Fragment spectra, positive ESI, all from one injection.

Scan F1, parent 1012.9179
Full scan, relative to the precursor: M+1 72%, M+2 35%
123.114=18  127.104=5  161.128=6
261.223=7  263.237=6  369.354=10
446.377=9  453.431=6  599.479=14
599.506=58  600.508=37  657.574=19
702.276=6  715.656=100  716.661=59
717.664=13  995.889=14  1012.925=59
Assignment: Composition C65H122NO6+; not identified further. Class: Glycerolipids. Confidence 1.00. RT = 658 s Collision energy 20.
Peak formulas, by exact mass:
  261.223 C18H29O+
  263.237 C18H31O+
  369.354 C27H45+
  446.377 C32H48N+
  453.431 C29H57O3+
  599.506 C39H67O4+
  715.656 C47H87O4+
  716.661 C46H86NO4+
  1012.925 C65H122NO6+ (precursor)

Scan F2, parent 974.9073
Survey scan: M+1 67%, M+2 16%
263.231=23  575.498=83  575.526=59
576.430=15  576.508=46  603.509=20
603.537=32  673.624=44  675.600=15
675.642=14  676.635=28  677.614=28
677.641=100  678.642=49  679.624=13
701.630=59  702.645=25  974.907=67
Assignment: Composition C62H120NO6+; not identified further. Class: Glycerolipids. Confidence 0.97. RT = 663 s Collision energy 20.
Peak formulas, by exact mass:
  575.526 C34H71O6+
  603.537 C39H71O4+
  677.614 C43H81O5+
  677.641 C44H85O4+
  679.624 C43H83O5+
  702.645 C45H84NO4+
  974.907 C62H120NO6+ (precursor)

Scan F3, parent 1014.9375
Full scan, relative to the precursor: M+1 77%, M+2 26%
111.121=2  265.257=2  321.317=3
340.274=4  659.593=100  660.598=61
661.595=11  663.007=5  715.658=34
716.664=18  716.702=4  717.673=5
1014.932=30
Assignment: Composition C65H124NO6+; not identified further. Class: Glycerolipids. Confidence 0.99. RT = 667 s Collision energy 20.
Peak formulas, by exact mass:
  659.593 C43H79O4+
  660.598 C42H78NO4+
  715.658 C47H87O4+
  717.673 C47H89O4+
  1014.932 C65H124NO6+ (precursor)

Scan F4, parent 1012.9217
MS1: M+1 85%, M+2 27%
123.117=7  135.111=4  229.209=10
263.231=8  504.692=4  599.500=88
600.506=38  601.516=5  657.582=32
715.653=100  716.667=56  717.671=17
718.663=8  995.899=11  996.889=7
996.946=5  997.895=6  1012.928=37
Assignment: Composition C65H122NO6+; not identified further. Class: Glycerolipids. Confidence 1.00. RT = 658 s Collision energy 20.
Peak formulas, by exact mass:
  123.117 C9H15+
  599.500 C39H67O4+
  601.516 C39H69O4+
  657.582 C43H77O4+
  995.899 C65H119O6+ (loss of NH3)
  996.889 C64H118NO6+ (loss of CH4)
  1012.928 C65H122NO6+ (precursor)

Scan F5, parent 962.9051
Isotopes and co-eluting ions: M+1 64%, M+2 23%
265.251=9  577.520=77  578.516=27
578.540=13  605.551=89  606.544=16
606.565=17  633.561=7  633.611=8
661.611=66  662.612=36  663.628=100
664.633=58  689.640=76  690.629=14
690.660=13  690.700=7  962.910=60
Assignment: Composition C61H120NO6+; not identified further. Class: Glycerolipids. Confidence 1.00. RT = 669 s Collision energy 20.
Peak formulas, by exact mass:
  265.251 C18H33O+
  577.520 C37H69O4+
  578.516 C36H68NO4+
  605.551 C39H73O4+
  606.544 C38H72NO4+
  661.611 C43H81O4+
  662.612 C42H80NO4+
  663.628 C43H83O4+
  689.640 C45H85O4+
  962.910 C61H120NO6+ (precursor)

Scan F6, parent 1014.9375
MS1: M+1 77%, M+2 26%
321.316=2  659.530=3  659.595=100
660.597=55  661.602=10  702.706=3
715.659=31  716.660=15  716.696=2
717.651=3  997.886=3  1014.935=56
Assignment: Composition C65H124NO6+; not identified further. Class: Glycerolipids. Confidence 0.99. RT = 667 s Collision energy 20.
Peak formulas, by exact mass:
  659.595 C43H79O4+
  660.597 C42H78NO4+
  715.659 C47H87O4+
  1014.935 C65H124NO6+ (precursor)

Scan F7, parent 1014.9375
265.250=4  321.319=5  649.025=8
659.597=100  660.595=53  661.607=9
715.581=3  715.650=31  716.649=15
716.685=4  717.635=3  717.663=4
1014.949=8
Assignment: Composition C65H124NO6+; not identified further. Class: Glycerolipids. Confidence 0.99. RT = 665 s Collision energy 20.
Peak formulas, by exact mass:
  659.597 C43H79O4+
  660.595 C42H78NO4+
  1014.949 C65H124NO6+ (precursor)

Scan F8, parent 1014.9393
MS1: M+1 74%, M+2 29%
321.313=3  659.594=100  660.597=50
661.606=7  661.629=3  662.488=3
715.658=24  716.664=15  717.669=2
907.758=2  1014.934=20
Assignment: Composition C65H124NO6+; not identified further. Class: Glycerolipids. Confidence 0.99. RT = 669 s Collision energy 20.
Peak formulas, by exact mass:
  659.594 C43H79O4+
  660.597 C42H78NO4+
  715.658 C47H87O4+
  1014.934 C65H124NO6+ (precursor)

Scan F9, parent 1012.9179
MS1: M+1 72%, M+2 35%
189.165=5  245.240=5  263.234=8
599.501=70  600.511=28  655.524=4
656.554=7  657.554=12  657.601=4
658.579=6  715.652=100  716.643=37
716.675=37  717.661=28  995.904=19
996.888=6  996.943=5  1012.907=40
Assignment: Composition C65H122NO6+; not identified further. Class: Glycerolipids. Confidence 0.96. RT = 658 s Collision energy 20.
Peak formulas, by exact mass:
  189.165 C14H21+
  599.501 C39H67O4+
  657.601 C40H81O6+
  658.579 C42H76NO4+
  716.675 C43H90NO6+
  995.904 C65H119O6+ (loss of NH3)
  996.888 C64H118NO6+ (loss of CH4)

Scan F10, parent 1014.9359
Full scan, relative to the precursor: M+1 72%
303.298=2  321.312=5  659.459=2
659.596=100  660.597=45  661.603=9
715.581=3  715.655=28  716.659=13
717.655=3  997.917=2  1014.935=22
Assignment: Composition C65H124NO6+; not identified further. Class: Glycerolipids. Confidence 0.99. RT = 668 s Collision energy 20.
Peak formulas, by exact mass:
  659.596 C43H79O4+
  715.655 C47H87O4+
  1014.935 C65H124NO6+ (precursor)

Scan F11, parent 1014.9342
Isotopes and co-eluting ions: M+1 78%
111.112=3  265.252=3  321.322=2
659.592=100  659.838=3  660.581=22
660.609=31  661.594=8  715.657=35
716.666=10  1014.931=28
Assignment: Composition C65H124NO6+; not identified further. Class: Glycerolipids. Confidence 0.99. RT = 666 s Collision energy 20.
Peak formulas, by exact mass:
  659.592 C43H79O4+
  660.609 C39H82NO6+
  715.657 C47H87O4+
  1014.931 C65H124NO6+ (precursor)

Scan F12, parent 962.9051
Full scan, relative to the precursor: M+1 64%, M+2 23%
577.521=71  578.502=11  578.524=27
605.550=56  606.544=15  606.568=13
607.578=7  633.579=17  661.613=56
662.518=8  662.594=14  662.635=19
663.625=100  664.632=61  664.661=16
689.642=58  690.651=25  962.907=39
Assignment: Lipid: TG 58:1 (C61H116O6, [M+NH4]+). Only the total of carbons and double bonds is known. RT = 669 s Collision energy 20.
Peak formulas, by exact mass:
  577.521 C37H69O4+
  605.550 C39H73O4+
  606.544 C38H72NO4+
  633.579 C41H77O4+
  661.613 C43H81O4+
  663.625 C43H83O4+
  664.661 C43H86NO3+
  689.642 C45H85O4+
  962.907 C61H120NO6+ (precursor)

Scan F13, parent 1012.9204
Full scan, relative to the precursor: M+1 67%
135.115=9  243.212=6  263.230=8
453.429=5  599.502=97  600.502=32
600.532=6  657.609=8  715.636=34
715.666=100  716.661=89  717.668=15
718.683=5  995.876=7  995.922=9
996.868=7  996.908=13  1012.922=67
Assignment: Composition C65H122NO6+; not identified further. Class: Glycerolipids. Confidence 0.99. RT = 659 s Collision energy 20.
Peak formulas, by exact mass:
  243.212 C18H27+
  453.429 C29H57O3+
  599.502 C39H67O4+
  600.502 C38H66NO4+
  716.661 C46H86NO4+
  1012.922 C65H122NO6+ (precursor)

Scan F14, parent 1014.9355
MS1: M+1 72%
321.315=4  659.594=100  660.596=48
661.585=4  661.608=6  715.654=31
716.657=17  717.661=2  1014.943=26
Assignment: Composition C65H124NO6+; not identified further. Class: Glycerolipids. Confidence 0.99. RT = 669 s Collision energy 20.
Peak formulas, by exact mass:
  321.315 C22H41O+
  659.594 C43H79O4+
  661.608 C43H81O4+
  716.657 C46H86NO4+
  1014.943 C65H124NO6+ (precursor)

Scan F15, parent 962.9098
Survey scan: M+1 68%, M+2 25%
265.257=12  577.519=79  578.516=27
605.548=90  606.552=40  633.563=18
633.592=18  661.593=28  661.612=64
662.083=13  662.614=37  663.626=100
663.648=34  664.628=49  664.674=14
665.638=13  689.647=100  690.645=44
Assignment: Composition C61H120NO6+; not identified further. Class: Glycerolipids. Confidence 0.99. RT = 668 s Collision energy 20.
Peak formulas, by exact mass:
  577.519 C37H69O4+
  578.516 C36H68NO4+
  605.548 C39H73O4+
  661.612 C43H81O4+
  663.626 C43H83O4+
  689.647 C45H85O4+
  690.645 C44H84NO4+

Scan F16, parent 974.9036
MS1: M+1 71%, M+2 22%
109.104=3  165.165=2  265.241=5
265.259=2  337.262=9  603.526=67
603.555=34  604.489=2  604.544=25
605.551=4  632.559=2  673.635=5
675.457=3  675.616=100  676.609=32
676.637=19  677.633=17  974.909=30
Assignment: Composition C62H120NO6+; not identified further. Class: Glycerolipids. Confidence 1.00. RT = 658 s Collision energy 20.
Peak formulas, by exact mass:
  603.555 C36H75O6+
  673.635 C41H85O6+
  974.909 C62H120NO6+ (precursor)

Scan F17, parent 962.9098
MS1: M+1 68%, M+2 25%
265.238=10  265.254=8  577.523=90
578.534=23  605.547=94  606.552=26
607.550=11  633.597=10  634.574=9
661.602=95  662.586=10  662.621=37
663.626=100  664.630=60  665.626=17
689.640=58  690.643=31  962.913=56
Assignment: Composition C61H120NO6+; not identified further. Class: Glycerolipids. Confidence 1.00. RT = 668 s Collision energy 20.
Peak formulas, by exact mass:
  265.254 C18H33O+
  577.523 C37H69O4+
  605.547 C39H73O4+
  634.574 C40H76NO4+
  663.626 C43H83O4+
  689.640 C45H85O4+
  690.643 C44H84NO4+
  962.913 C61H120NO6+ (precursor)

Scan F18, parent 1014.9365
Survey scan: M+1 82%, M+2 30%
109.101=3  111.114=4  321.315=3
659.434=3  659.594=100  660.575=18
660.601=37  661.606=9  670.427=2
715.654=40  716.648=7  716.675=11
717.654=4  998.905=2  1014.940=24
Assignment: triacylglycerol; TG 62:3; C65H120O6; [M+NH4]+. Only the total of carbons and double bonds is known. RT = 666 s Collision energy 20.
Peak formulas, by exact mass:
  659.594 C43H79O4+
  715.654 C47H87O4+
  716.675 C43H90NO6+
  1014.940 C65H124NO6+ (precursor)

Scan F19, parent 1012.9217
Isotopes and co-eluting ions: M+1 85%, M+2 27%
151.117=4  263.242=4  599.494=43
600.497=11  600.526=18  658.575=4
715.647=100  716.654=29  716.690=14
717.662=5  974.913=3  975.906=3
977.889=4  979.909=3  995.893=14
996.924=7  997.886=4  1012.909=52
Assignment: Composition C65H122NO6+; not identified further. Class: Glycerolipids. Confidence 1.00. RT = 658 s Collision energy 20.
Peak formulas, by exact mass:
  716.654 C46H86NO4+
  716.690 C47H90NO3+
  977.889 C65H117O5+ (loss of H2O + NH3)
  995.893 C65H119O6+ (loss of NH3)

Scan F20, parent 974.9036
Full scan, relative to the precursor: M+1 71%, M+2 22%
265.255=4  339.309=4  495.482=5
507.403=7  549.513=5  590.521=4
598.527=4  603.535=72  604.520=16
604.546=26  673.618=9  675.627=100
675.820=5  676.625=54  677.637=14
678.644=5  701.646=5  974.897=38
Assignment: Composition C62H120NO6+; not identified further. Class: Glycerolipids. Confidence 1.00. RT = 658 s Collision energy 20.
Peak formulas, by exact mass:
  507.403 C31H55O5+
  603.535 C39H71O4+
  604.546 C35H74NO6+
  673.618 C44H81O4+
  675.627 C44H83O4+
  676.625 C43H82NO4+
  678.644 C43H84NO4+
  701.646 C46H85O4+

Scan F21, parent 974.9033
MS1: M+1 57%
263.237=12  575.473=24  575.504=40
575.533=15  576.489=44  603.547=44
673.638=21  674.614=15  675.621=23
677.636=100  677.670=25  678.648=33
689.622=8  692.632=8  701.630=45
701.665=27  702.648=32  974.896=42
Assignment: Composition C62H120NO6+; not identified further. Class: Glycerolipids. Confidence 0.94. RT = 664 s Collision energy 20.
Peak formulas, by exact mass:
  263.237 C18H31O+
  575.504 C37H67O4+
  673.638 C41H85O6+
  701.665 C43H89O6+

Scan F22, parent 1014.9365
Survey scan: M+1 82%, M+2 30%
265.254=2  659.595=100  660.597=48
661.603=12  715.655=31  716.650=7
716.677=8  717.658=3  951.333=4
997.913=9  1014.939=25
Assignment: Composition C65H124NO6+; not identified further. Class: Glycerolipids. Confidence 0.99. RT = 666 s Collision energy 20.
Peak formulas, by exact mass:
  659.595 C43H79O4+
  715.655 C47H87O4+
  716.650 C46H86NO4+
  716.677 C43H90NO6+
  997.913 C65H121O6+ (loss of NH3)
  1014.939 C65H124NO6+ (precursor)

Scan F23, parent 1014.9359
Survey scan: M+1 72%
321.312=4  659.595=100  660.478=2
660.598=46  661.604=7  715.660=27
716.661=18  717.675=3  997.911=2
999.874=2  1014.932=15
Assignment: Composition C65H124NO6+; not identified further. Class: Glycerolipids. Confidence 0.99. RT = 668 s Collision energy 20.
Peak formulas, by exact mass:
  659.595 C43H79O4+
  715.660 C47H87O4+
  716.661 C46H86NO4+
  1014.932 C65H124NO6+ (precursor)

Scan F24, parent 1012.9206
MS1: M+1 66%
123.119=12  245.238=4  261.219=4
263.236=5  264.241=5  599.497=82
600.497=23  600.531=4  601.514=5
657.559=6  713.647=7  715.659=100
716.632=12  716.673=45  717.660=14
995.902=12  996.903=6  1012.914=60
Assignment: Level 4: C65H122NO6+. RT = 660 s Collision energy 20.
Peak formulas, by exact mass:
  263.236 C18H31O+
  713.647 C47H85O4+
  715.659 C47H87O4+
  716.673 C43H90NO6+
  995.902 C65H119O6+ (loss of NH3)
  996.903 C64H118NO6+ (loss of CH4)

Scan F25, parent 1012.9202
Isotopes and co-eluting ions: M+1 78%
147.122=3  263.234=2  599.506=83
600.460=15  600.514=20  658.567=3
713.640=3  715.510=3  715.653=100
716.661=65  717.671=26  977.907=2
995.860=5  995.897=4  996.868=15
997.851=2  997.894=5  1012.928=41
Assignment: Composition C65H122NO6+; not identified further. Class: Glycerolipids. Confidence 1.00. RT = 660 s Collision energy 20.
Peak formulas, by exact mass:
  599.506 C39H67O4+
  716.661 C46H86NO4+
  717.671 C47H89O4+
  1012.928 C65H122NO6+ (precursor)

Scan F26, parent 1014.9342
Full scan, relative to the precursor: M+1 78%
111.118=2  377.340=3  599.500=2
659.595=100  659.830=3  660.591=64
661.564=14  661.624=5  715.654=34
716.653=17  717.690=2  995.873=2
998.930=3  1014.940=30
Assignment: Composition C65H124NO6+; not identified further. Class: Glycerolipids. Confidence 0.99. RT = 665 s Collision energy 20.
Peak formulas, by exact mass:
  659.595 C43H79O4+
  660.591 C42H78NO4+
  716.653 C46H86NO4+
  1014.940 C65H124NO6+ (precursor)

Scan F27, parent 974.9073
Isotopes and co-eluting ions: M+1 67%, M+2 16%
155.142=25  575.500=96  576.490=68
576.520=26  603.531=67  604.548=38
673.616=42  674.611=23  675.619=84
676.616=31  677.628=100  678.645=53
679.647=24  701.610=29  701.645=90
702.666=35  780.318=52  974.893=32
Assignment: Composition C62H120NO6+; not identified further. Class: Glycerolipids. Confidence 0.95. RT = 663 s Collision energy 20.
Peak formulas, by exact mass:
  155.142 C10H19O+
  575.500 C37H67O4+
  576.520 C33H70NO6+
  603.531 C39H71O4+
  604.548 C35H74NO6+
  673.616 C44H81O4+
  674.611 C43H80NO4+
  701.645 C46H85O4+
  702.666 C42H88NO6+

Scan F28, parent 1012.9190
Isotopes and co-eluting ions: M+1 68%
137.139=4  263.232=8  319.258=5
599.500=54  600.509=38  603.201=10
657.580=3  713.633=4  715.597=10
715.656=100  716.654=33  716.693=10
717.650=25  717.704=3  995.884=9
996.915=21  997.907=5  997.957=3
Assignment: Composition C65H122NO6+; not identified further. Class: Glycerolipids. Confidence 1.00. RT = 661 s Collision energy 20.
Peak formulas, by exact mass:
  599.500 C39H67O4+
  715.656 C47H87O4+
  716.654 C46H86NO4+
  716.693 C47H90NO3+

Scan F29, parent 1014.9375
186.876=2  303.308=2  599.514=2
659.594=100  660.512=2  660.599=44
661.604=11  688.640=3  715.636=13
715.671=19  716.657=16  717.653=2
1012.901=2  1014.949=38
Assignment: Likely formula C65H120O6 ([M+NH4]+, ion C65H124NO6+). Class: Glycerolipids. Confidence 0.94. RT = 665 s Collision energy 20.
Peak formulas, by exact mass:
  659.594 C43H79O4+
  716.657 C46H86NO4+
  1014.949 C65H124NO6+ (precursor)

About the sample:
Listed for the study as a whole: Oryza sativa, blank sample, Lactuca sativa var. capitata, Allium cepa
Mass spectrometer: Waters Xevo G2 Q-Tof
This injection: organism: Sesamum indicum; tissue: seed
Data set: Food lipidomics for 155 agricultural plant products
